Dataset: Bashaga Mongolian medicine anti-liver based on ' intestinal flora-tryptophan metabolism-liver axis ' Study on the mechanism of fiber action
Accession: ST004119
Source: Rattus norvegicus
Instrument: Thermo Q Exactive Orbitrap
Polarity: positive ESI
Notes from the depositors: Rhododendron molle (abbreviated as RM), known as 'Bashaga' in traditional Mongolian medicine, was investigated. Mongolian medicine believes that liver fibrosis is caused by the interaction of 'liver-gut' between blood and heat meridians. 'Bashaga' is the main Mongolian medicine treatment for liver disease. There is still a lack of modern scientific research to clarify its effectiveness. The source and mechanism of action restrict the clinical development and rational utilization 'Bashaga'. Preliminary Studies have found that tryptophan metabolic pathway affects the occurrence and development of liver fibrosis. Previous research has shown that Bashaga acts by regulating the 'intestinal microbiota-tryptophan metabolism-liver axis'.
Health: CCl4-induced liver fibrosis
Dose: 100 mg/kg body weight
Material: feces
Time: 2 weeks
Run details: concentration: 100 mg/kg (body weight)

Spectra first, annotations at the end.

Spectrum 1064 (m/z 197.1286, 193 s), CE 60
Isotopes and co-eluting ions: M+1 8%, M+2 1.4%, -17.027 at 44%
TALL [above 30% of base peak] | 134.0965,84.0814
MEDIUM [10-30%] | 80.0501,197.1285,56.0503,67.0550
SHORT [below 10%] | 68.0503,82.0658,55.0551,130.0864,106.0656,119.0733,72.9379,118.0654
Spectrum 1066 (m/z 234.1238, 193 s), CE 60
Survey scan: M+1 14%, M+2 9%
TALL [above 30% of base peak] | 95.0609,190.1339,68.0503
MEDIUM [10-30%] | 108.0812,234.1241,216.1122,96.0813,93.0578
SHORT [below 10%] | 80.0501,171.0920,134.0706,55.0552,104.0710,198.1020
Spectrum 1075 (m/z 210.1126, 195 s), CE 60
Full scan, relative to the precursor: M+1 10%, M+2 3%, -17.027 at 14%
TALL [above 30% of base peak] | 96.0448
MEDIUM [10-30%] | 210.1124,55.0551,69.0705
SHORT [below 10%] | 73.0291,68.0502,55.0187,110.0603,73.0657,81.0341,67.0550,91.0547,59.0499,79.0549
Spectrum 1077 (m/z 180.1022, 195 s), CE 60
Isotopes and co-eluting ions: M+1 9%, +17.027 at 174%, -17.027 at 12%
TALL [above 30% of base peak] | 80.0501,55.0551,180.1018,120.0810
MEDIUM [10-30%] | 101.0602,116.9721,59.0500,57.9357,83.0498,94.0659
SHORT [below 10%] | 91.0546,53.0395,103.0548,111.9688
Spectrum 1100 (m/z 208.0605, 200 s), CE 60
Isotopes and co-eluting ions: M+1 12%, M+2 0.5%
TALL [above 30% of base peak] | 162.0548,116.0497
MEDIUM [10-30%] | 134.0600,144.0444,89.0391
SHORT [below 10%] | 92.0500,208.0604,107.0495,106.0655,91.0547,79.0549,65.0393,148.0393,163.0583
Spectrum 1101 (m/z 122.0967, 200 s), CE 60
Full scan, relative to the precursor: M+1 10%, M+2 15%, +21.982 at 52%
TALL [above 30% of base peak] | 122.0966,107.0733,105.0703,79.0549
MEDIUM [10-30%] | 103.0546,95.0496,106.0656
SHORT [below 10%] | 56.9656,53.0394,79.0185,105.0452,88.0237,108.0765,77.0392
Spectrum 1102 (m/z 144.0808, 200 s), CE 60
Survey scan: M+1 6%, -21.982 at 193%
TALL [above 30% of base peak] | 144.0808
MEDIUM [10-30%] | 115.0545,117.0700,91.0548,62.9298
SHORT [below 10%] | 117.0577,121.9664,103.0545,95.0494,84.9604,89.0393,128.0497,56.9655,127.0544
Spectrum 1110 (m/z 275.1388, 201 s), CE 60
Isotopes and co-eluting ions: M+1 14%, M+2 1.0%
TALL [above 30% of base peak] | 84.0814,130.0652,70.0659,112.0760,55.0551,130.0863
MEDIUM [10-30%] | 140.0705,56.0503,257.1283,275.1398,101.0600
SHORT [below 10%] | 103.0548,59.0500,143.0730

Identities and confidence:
1064 (197.1286): Ion C10H17N2O2+, likely [M+H]+ of C10H16N2O2; structure open. Class: Carboxylic acids and derivatives.
Chance of each structure for C10H16N2O2 [M+H]+: alpha-Amino-1H-pyrrole-1-hexanoic acid, NC(CCCCn1cccc1)C(=O)O 36%; C=CC#CNCCCCC(N)C(=O)O (in silico) 8%; other 56%
Peaks: 55.0551 C4H7+; 56.0503 C3H6N+; 67.0550 C5H7+; 68.0503 C4H6N+; 80.0501 C5H6N+; 82.0658 C5H8N+; 84.0814 C5H10N+; 106.0656 C7H8N+ (C3H9NO2 lost); 130.0864 C6H12NO2+ (C4H5N lost); 134.0965 C9H12N+ (CH5NO2 lost); 197.1285 C10H17N2O2+ (precursor)
1066 (234.1238): Ion C12H16N3O2+, likely [M+H]+ of C12H15N3O2; structure open. (p = 0.92).
Chance of each structure for C12H15N3O2 [M+H]+: Cc1ccc(C)n1C(Cc1cnc[nH]1)C(=O)O 30%; Cc1cc(C(=O)O)c(C)n1CCc1cnc[nH]1 11%; other 59%
Peaks: 55.0552 C4H7+; 68.0503 C4H6N+; 80.0501 C5H6N+; 93.0578 C6H7N+•; 95.0609 C5H7N2+; 96.0813 C6H10N+; 104.0710 C4H10NO2+; 108.0812 C7H10N+; 171.0920 C11H11N2+ (CH5NO2 lost); 190.1339 C11H16N3+ (CO2 lost); 234.1241 C12H16N3O2+ (precursor)
1075 (210.1126): Ion formula C11H16NO3+; adduct and structure open. (p = 0.97).
Peaks: 55.0187 C3H3O+; 55.0551 C4H7+; 59.0499 C3H7O+; 67.0550 C5H7+; 68.0502 C4H6N+; 69.0705 C5H9+; 73.0291 C3H5O2+; 73.0657 C4H9O+; 79.0549 C6H7+; 81.0341 C5H5O+; 91.0547 C7H7+; 96.0448 C5H6NO+; 110.0603 C6H8NO+; 210.1124 C11H16NO3+ (precursor)
1077 (180.1022): Ion formula C10H14NO2+; adduct and structure open. (p = 0.93).
Chance of each structure for C10H14NO2 [M]+: carboxybutylpyridinium, O=C(O)CCCC[n+]1ccccc1 30%; other 70%
Peaks: 53.0395 C4H5+; 55.0551 C4H7+; 59.0500 C3H7O+; 80.0501 C5H6N+; 83.0498 C5H7O+ (C5H7NO lost); 91.0546 C7H7+ (C3H7NO2 lost); 94.0659 C6H8N+ (C4H6O2 lost); 101.0602 C5H9O2+ (C5H5N lost); 103.0548 C8H7+ (C2H7NO2 lost); 120.0810 C8H10N+ (C2H4O2 lost); 180.1018 C10H14NO2+ (precursor)
1100 (208.0605): Ion C10H10NO4+, likely [M+H]+ of C10H9NO4; structure open. Class: Indoles and derivatives. (p = 0.99).
Chance of each structure for C10H9NO4 [M+H]+: 2-(7-hydroxy-2-oxo-1,3-dihydroindol-3-yl)acetic acid, O=C(O)CC1C(=O)Nc2c(O)cccc21 14%; 2-(6-hydroxy-2-oxo-1,3-dihydroindol-3-yl)acetic acid, O=C(O)CC1C(=O)Nc2cc(O)ccc21 5%; 2-(5-hydroxy-2-oxo-1,3-dihydroindol-3-yl)acetic acid, O=C(O)CC1C(=O)Nc2ccc(O)cc21 (in silico) 3%; other 78%
Peaks: 89.0391 C7H5+; 92.0500 C6H6N+; 116.0497 C8H6N+ (C2H4O4 lost); 134.0600 C8H8NO+ (C2H2O3 lost); 144.0444 C9H6NO+ (CH2O2 + H2O lost); 162.0548 C9H8NO2+ (CH2O2 lost); 208.0604 C10H10NO4+ (precursor)
1101 (122.0967): Ion C8H12N+, likely [M+H]+ of C8H11N; structure open. Class: Benzene and substituted derivatives.
Chance of each structure for C8H11N [M+H]+: 2,5-Xylidine, Cc1ccc(C)c(N)c1 29%; 2,3-Xylidine, Cc1cccc(N)c1C 11%; 2,6-Xylidine, Cc1cccc(C)c1N 8%; 3,5-Xylidine, Cc1cc(C)cc(N)c1 6%; 2,4-Dimethylaniline, Cc1ccc(N)c(C)c1 5%; other 41%
Peaks: 53.0394 C4H5+ (C4H7N lost); 79.0549 C6H7+ (C2H5N lost); 105.0703 C8H9+ (NH3 lost); 106.0656 C7H8N+ (CH4 lost); 107.0733 C7H9N+•; 122.0966 C8H12N+ (precursor)
1102 (144.0808): Ion formula C10H10N+; adduct and structure open.
Peaks: 89.0393 C7H5+ (C3H5N lost); 91.0548 C7H7+ (C3H3N lost); 103.0545 C8H7+ (C2H3N lost); 115.0545 C9H7+ (CH3N lost); 117.0577 C8H7N+•; 117.0700 C9H9+ (HCN lost); 127.0544 C10H7+ (NH3 lost); 128.0497 C9H6N+ (CH4 lost); 144.0808 C10H10N+ (precursor)
1110 (275.1388): Ion C15H19N2O3+, likely [M+H]+ of C15H18N2O3; structure open. Class: Indoles and derivatives.
Chance of each structure for C15H18N2O3 [M+H]+: O=C(O)CCCCNCC(=O)c1c[nH]c2ccccc12 (in silico) 22%; other 78%
Peaks: 55.0551 C4H7+; 56.0503 C3H6N+; 59.0500 C3H7O+; 70.0659 C4H8N+; 84.0814 C5H10N+; 101.0600 C5H9O2+; 103.0548 C8H7+; 112.0760 C6H10NO+; 130.0652 C9H8N+; 130.0863 C6H12NO2+; 140.0705 C7H10NO2+; 275.1398 C15H19N2O3+ (precursor)
